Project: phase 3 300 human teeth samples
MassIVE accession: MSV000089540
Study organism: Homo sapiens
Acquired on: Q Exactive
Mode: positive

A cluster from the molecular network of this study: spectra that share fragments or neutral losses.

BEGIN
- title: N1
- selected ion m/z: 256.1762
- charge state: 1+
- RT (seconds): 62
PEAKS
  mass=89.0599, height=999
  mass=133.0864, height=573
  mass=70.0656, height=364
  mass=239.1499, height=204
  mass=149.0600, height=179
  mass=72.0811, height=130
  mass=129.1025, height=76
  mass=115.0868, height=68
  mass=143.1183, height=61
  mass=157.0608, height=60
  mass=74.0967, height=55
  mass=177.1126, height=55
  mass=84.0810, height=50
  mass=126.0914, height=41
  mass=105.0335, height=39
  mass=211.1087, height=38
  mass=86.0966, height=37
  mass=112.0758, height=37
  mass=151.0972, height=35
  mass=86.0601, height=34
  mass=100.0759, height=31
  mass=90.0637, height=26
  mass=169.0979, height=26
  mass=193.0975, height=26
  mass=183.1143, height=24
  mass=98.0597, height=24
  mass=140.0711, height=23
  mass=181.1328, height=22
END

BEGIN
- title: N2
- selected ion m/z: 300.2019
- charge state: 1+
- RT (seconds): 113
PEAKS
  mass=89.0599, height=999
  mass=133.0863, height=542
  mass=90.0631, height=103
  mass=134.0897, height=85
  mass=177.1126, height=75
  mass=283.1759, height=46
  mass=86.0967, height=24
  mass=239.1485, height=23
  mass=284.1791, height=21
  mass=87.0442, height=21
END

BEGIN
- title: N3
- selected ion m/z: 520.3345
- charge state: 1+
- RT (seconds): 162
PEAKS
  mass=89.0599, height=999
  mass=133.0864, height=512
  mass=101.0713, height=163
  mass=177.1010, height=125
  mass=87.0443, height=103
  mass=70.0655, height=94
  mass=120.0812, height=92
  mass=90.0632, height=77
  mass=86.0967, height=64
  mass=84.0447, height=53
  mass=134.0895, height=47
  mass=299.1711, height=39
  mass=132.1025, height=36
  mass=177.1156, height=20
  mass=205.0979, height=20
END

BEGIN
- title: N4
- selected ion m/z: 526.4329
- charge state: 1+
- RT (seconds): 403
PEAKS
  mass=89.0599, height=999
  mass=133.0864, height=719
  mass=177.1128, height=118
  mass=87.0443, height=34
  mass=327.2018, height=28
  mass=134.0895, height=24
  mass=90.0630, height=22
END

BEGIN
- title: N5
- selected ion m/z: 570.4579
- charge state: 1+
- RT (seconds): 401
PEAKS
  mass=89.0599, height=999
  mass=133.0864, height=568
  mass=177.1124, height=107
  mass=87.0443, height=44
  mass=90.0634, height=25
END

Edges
N4 - N2: 226.2310 (+C15H30O)
N5 - N2: 270.2560 (+C17H34O2)
N3 - N2: 220.1326 (+C10H20O5)
N2 - N1: 44.0258 (+C2H4O)

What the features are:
N2: Formula C12H26O7, ion [M+NH4]+. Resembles Hexaethylene glycol (OCCOCCOCCOCCOCCOCCO) but not peak for peak; possibly an isomer.
N4: Ion C27H60NO8+, likely [M+NH4]+ of C27H56O8; structure open.
N5: Ion C29H64NO9+, likely [M+NH4]+ of C29H60O9; structure open. Class: Organooxygen compounds.
N3: The ion is C22H50NO12+.
N1: The ion is C10H26NO6+. Class: Organooxygen compounds.
